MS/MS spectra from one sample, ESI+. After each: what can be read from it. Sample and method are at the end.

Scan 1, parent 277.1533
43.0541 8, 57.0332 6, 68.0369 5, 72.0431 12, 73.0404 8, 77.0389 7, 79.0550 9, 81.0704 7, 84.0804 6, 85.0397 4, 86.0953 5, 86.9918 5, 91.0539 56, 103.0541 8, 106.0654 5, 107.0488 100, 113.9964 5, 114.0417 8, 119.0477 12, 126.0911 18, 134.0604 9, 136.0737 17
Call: [M+H]+ of C15H20N2O3. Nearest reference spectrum Cyclo(Tyr-Leu), CC(C)CC1NC(=O)C(Cc2ccc(O)cc2)NC1=O; the fit is partial, so an isomer is as likely. It comes off at 2.4 min.
Assigned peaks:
  126.0911 C7H12NO+ (C8H9NO2 lost)
  107.0488 C7H7O+ (C8H14N2O2 lost)
  103.0541 C8H7+ (C7H14N2O3 lost)
  91.0539 C7H7+ (C8H14N2O3 lost)
  86.0953 C5H12N+ (C10H9NO3 lost)
  85.0397 C3H5N2O+ (C12H16O2 lost)
  84.0804 C5H10N+ (C10H11NO3 lost)
  81.0704 C6H9+ (C9H12N2O3 lost)
  79.0550 C6H7+ (C9H14N2O3 lost)
  77.0389 C6H5+
  73.0404 C2H5N2O+
  43.0541 C3H7+

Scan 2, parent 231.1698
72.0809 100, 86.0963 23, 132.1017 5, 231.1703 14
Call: C11H23N2O3+; most likely C11H22N2O3 as [M+H]+. No structure assigned. Class: Carboxylic acids and derivatives. It comes off at 2.4 min.
Possible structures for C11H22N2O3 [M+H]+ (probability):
  Valylleucine, CC(C)CC(NC(=O)C(N)C(C)C)C(=O)O (0.08)
  ValylIsoleucine, CCC(C)C(NC(=O)C(N)C(C)C)C(=O)O (0.05)
  none of these (0.87)
Assigned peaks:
  231.1703 C11H23N2O3+ (precursor)
  132.1017 C6H14NO2+ (C5H9NO lost)
  86.0963 C5H12N+ (C6H11NO3 lost)
  72.0809 C4H10N+ (C7H13NO3 lost)

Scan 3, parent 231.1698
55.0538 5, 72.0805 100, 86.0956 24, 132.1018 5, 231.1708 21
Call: C11H23N2O3+; most likely C11H22N2O3 as [M+H]+. No structure assigned. Class: Carboxylic acids and derivatives. It comes off at 2.4 min.
Possible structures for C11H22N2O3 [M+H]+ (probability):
  Valylleucine, CC(C)CC(NC(=O)C(N)C(C)C)C(=O)O (0.08)
  ValylIsoleucine, CCC(C)C(NC(=O)C(N)C(C)C)C(=O)O (0.05)
  none of these (0.87)
Assigned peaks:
  231.1708 C11H23N2O3+ (precursor)
  132.1018 C6H14NO2+ (C5H9NO lost)
  86.0956 C5H12N+ (C6H11NO3 lost)
  72.0805 C4H10N+ (C7H13NO3 lost)
  55.0538 C4H7+ (C7H16N2O3 lost)

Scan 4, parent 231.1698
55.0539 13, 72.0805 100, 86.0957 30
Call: C11H23N2O3+; most likely C11H22N2O3 as [M+H]+. No structure assigned. Class: Carboxylic acids and derivatives. It comes off at 2.4 min.
Possible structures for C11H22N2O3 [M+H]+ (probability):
  Valylleucine, CC(C)CC(NC(=O)C(N)C(C)C)C(=O)O (0.08)
  ValylIsoleucine, CCC(C)C(NC(=O)C(N)C(C)C)C(=O)O (0.05)
  none of these (0.87)
Assigned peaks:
  86.0957 C5H12N+ (C6H11NO3 lost)
  72.0805 C4H10N+ (C7H13NO3 lost)
  55.0539 C4H7+ (C7H16N2O3 lost)

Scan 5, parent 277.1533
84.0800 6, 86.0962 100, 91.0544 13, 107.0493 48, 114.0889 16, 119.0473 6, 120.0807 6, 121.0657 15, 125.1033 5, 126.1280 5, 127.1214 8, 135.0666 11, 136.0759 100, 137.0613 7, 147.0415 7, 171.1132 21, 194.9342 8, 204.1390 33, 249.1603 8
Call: Level 3: C15H20N2O3 | [M+H]+ | Cyclo(Tyr-Leu) or isomer | CC(C)CC1NC(=O)C(Cc2ccc(O)cc2)NC1=O. Belongs to Carboxylic acids and derivatives. It comes off at 2.5 min.
Assigned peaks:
  249.1603 C14H21N2O2+ (CO lost)
  204.1390 C13H18NO+ (C2H3NO2 lost)
  171.1132 C8H15N2O2+ (C7H6O lost)
  136.0759 C8H10NO+ (C7H11NO2 lost)
  135.0666 C8H9NO+•
  121.0657 C8H9O+ (C7H12N2O2 lost)
  107.0493 C7H7O+ (C8H14N2O2 lost)
  91.0544 C7H7+ (C8H14N2O3 lost)
  86.0962 C5H12N+ (C10H9NO3 lost)
  84.0800 C5H10N+ (C10H11NO3 lost)

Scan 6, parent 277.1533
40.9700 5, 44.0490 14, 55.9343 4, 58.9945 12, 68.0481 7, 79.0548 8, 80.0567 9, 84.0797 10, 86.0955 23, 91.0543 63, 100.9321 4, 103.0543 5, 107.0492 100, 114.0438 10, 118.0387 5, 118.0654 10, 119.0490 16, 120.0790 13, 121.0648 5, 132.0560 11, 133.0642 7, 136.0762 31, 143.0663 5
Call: [M+H]+ of C15H20N2O3. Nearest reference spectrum Cyclo(Tyr-Leu), CC(C)CC1NC(=O)C(Cc2ccc(O)cc2)NC1=O; the fit is partial, so an isomer is as likely. It comes off at 2.5 min.
Assigned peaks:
  136.0762 C8H10NO+ (C7H11NO2 lost)
  121.0648 C8H9O+ (C7H12N2O2 lost)
  119.0490 C8H7O+ (C7H14N2O2 lost)
  118.0654 C8H8N+ (C7H13NO3 lost)
  107.0492 C7H7O+ (C8H14N2O2 lost)
  103.0543 C8H7+ (C7H14N2O3 lost)
  91.0543 C7H7+ (C8H14N2O3 lost)
  86.0955 C5H12N+ (C10H9NO3 lost)
  84.0797 C5H10N+ (C10H11NO3 lost)
  79.0548 C6H7+ (C9H14N2O3 lost)
  44.0490 C2H6N+

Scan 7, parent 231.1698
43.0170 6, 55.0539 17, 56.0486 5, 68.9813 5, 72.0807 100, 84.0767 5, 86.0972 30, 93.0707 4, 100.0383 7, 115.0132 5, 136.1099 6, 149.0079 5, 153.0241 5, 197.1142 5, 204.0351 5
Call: C11H23N2O3+; most likely C11H22N2O3 as [M+H]+. No structure assigned. It comes off at 2.5 min.
Possible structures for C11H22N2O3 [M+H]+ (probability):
  Valylleucine, CC(C)CC(NC(=O)C(N)C(C)C)C(=O)O (0.08)
  ValylIsoleucine, CCC(C)C(NC(=O)C(N)C(C)C)C(=O)O (0.05)
  none of these (0.87)
Assigned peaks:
  100.0383 C4H6NO2+ (C7H17NO lost)
  93.0707 C7H9+ (C4H14N2O3 lost)
  86.0972 C5H12N+ (C6H11NO3 lost)
  72.0807 C4H10N+ (C7H13NO3 lost)
  56.0486 C3H6N+ (C8H17NO3 lost)
  55.0539 C4H7+ (C7H16N2O3 lost)
  43.0170 C2H3O+ (C9H20N2O2 lost)

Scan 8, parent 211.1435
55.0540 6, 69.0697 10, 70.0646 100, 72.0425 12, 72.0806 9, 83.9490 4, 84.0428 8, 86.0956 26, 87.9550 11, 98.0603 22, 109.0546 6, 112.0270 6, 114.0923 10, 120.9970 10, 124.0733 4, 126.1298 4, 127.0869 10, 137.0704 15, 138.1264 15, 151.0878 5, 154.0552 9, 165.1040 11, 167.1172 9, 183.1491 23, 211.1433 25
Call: C11H18N2O2, [M+H]+: Cyclo(proline-leucine) or an isomer (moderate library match). CC(C)CC1NC(=O)C2CCCN2C1=O. It comes off at 2.6 min.
Assigned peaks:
  211.1433 C11H19N2O2+ (precursor)
  183.1491 C10H19N2O+ (CO lost)
  127.0869 C6H11N2O+ (C5H8O lost)
  114.0923 C6H12NO+ (C5H7NO lost)
  98.0603 C5H8NO+ (C6H11NO lost)
  86.0956 C5H12N+ (C6H7NO2 lost)
  70.0646 C4H8N+ (C7H11NO2 lost)

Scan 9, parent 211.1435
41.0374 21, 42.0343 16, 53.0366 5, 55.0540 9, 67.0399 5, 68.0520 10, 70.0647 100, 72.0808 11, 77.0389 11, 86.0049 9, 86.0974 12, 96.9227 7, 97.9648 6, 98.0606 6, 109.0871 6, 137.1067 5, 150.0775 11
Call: C11H19N2O2+; most likely C11H18N2O2 as [M+H]+. No structure assigned. Class: Carboxylic acids and derivatives. It comes off at 2.6 min.
Possible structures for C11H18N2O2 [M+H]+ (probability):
  Cyclo(proline-leucine), CC(C)CC1NC(=O)C2CCCN2C1=O (0.44)
  none of these (0.56)
Assigned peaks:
  150.0775 C8H10N2O+•
  137.1067 C8H13N2+ (C3H6O2 lost)
  98.0606 C5H8NO+ (C6H11NO lost)
  86.0974 C5H12N+ (C6H7NO2 lost)
  77.0389 C6H5+ (C5H14N2O2 lost)
  72.0808 C4H10N+ (C7H9NO2 lost)
  70.0647 C4H8N+ (C7H11NO2 lost)
  55.0540 C4H7+ (C7H12N2O2 lost)
  42.0343 C2H4N+ (C9H15NO2 lost)
  41.0374 C3H5+ (C8H14N2O2 lost)

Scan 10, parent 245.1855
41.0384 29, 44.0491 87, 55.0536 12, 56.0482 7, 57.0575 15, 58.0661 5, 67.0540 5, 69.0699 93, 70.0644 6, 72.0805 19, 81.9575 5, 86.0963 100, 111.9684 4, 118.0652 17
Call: C12H25N2O3+; most likely C12H24N2O3 as [M+H]+. No structure assigned. Class: Carboxylic acids and derivatives. It comes off at 2.6 min.
Assigned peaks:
  118.0652 C8H8N+ (C4H17NO3 lost)
  86.0963 C5H12N+ (C7H13NO3 lost)
  72.0805 C4H10N+ (C8H15NO3 lost)
  70.0644 C4H8N+ (C8H17NO3 lost)
  69.0699 C5H9+ (C7H16N2O3 lost)
  67.0540 C5H7+ (C7H18N2O3 lost)
  58.0661 C3H8N+ (C9H17NO3 lost)
  55.0536 C4H7+ (C8H18N2O3 lost)
  44.0491 C2H6N+
  41.0384 C3H5+

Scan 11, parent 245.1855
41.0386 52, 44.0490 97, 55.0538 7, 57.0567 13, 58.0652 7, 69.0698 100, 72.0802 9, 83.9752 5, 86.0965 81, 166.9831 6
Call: C12H25N2O3+; most likely C12H24N2O3 as [M+H]+. No structure assigned. Class: Carboxylic acids and derivatives. It comes off at 2.6 min.
Assigned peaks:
  86.0965 C5H12N+ (C7H13NO3 lost)
  72.0802 C4H10N+ (C8H15NO3 lost)
  69.0698 C5H9+ (C7H16N2O3 lost)
  58.0652 C3H8N+ (C9H17NO3 lost)
  55.0538 C4H7+ (C8H18N2O3 lost)
  44.0490 C2H6N+
  41.0386 C3H5+

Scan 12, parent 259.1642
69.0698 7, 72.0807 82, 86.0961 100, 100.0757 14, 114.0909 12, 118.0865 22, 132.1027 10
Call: C12H23N2O4+; most likely C12H22N2O4 as [M+H]+. No structure assigned. Class: Carboxylic acids and derivatives. It comes off at 2.6 min.
Possible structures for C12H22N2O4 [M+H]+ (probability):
  CCC(C)C(NC(=O)C(NC=O)C(C)C)C(=O)O (in silico) (0.07)
  CCC(C)C(NC=O)C(=O)NC(C(=O)O)C(C)C (in silico) (0.03)
  none of these (0.90)
Assigned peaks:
  132.1027 C6H14NO2+ (C6H9NO2 lost)
  118.0865 C5H12NO2+ (C7H11NO2 lost)
  114.0909 C6H12NO+ (C6H11NO3 lost)
  100.0757 C5H10NO+ (C7H13NO3 lost)
  86.0961 C5H12N+ (C7H11NO4 lost)
  72.0807 C4H10N+ (C8H13NO4 lost)
  69.0698 C5H9+ (C7H14N2O4 lost)

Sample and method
MS platform: 6540 Q-TOF LC/MS
Run type: blank
Data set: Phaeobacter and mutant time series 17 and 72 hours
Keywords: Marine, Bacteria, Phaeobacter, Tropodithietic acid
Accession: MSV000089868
